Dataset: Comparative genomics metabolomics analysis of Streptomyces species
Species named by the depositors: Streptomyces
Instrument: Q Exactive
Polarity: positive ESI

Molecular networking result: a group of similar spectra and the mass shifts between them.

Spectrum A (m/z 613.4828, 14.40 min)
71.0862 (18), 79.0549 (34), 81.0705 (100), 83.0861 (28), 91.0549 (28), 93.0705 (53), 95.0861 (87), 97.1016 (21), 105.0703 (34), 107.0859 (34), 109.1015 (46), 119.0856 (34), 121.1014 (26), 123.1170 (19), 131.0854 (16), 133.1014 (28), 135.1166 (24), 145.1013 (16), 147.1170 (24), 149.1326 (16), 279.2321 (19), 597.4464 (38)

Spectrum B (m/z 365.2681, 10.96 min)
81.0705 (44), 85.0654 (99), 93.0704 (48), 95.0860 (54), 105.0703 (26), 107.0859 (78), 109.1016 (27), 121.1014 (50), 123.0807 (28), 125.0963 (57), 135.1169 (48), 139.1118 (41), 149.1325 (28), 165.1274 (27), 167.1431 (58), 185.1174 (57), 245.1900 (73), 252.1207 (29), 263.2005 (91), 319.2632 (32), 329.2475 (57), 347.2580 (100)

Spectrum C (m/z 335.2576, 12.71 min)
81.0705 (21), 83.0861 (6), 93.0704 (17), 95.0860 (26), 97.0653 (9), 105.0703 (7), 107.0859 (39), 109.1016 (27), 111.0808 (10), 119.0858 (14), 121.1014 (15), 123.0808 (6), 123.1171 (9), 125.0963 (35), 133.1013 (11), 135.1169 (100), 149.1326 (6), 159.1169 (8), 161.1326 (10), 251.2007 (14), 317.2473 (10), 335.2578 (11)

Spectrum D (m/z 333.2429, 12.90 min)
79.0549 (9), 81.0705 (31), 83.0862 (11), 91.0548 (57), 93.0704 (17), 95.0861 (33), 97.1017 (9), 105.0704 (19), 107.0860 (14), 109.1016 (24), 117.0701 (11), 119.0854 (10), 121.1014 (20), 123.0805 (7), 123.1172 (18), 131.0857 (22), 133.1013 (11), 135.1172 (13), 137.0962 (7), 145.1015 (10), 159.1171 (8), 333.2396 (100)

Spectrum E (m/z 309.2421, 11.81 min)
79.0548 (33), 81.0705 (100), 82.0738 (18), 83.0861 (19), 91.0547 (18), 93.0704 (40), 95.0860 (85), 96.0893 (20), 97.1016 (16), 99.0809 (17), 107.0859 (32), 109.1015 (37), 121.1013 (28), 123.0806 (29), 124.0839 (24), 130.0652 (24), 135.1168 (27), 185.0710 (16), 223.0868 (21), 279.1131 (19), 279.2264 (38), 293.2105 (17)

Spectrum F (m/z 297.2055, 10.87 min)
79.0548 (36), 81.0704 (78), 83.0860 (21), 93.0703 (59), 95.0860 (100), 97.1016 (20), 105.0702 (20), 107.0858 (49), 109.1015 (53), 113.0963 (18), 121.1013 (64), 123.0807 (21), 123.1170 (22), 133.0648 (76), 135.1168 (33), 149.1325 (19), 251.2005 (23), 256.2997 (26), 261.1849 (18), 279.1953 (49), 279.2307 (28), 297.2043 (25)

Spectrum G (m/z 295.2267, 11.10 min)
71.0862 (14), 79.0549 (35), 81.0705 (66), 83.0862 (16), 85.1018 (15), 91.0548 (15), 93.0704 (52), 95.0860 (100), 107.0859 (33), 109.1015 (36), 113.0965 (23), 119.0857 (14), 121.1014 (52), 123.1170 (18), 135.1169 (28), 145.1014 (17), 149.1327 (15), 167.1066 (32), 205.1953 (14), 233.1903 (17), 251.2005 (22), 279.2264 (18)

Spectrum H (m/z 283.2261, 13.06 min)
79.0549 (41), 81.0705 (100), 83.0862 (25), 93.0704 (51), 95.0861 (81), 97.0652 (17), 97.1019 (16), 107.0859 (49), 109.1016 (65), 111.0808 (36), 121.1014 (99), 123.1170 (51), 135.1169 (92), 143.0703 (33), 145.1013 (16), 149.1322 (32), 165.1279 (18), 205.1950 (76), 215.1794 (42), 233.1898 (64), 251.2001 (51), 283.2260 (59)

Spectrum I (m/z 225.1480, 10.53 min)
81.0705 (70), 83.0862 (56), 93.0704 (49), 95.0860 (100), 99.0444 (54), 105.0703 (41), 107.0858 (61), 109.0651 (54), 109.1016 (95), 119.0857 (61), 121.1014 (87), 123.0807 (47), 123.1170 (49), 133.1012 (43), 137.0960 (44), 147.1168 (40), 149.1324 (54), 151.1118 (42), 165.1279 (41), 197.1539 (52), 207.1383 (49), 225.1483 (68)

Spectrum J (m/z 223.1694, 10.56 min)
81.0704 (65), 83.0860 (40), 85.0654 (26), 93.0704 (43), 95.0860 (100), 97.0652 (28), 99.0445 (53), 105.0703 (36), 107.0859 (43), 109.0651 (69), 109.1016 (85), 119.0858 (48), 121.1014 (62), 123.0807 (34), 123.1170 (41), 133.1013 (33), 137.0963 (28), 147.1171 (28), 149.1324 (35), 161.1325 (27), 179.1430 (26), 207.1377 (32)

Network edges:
A vs D: delta m/z 280.2399, +C18H32O2
A vs G: delta m/z 318.2560, +C21H34O2
A vs E: delta m/z 304.2407, +C20H32O2
F vs G: delta m/z 1.9787, +O -CH2
G vs H: delta m/z 12.0006, +C
F vs I: delta m/z 72.0575, +C4H8O
B vs F: delta m/z 68.0627, +C5H8
C vs H: delta m/z 52.0315, +C4H4
I vs J: delta m/z 1.9787, +O -CH2

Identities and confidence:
A: C39H65O5+; most likely C39H64O5 as [M+H]+. No structure assigned. Class: Glycerolipids.
D: Fragments: 95.0861 C7H11+, 91.0548 C7H7+. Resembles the [M+H-H2O]+ spectrum of FA 18:3;O (m/z 277.2162); the precursor differs by +C3H4O. That gives C21H33O3+. The formula is firmer than the structure.
G: Fragments: 121.1014 C9H13+, 109.1015 C8H13+, 95.0860 C7H11+, 93.0704 C7H9+, 81.0705 C6H9+, 79.0549 C6H7+. Level 4: C18H31O3+.
E: The ion is C19H33O3+.
F: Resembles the [M+H-H2O]+ spectrum of FA 17:2;O (m/z 265.2162); the precursor differs by +O2. That gives C17H29O4+. The formula is firmer than the structure.
H: Fragment formulas: 135.1169 C10H15+, 121.1014 C9H13+, 95.0861 C7H11+, 81.0705 C6H9+. The ion is C17H31O3+.
I: The ion is C13H21O3+.
B: The ion is C22H37O4+.
C: Fragments: 135.1169 C10H15+, 125.0963 C8H13O+, 109.1016 C8H13+, 107.0859 C8H11+. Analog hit: FA 18:3;O | [M+H-H2O]+ | delta +58.0419 | +C3H6O. Ion formula C21H35O3+. The link is tentative.
J: Assigned ions: 109.1016 C8H13+, 109.0651 C7H9O+, 95.0860 C7H11+, 81.0704 C6H9+. C14H23O2+; most likely C14H22O2 as [M+H]+. No structure assigned.
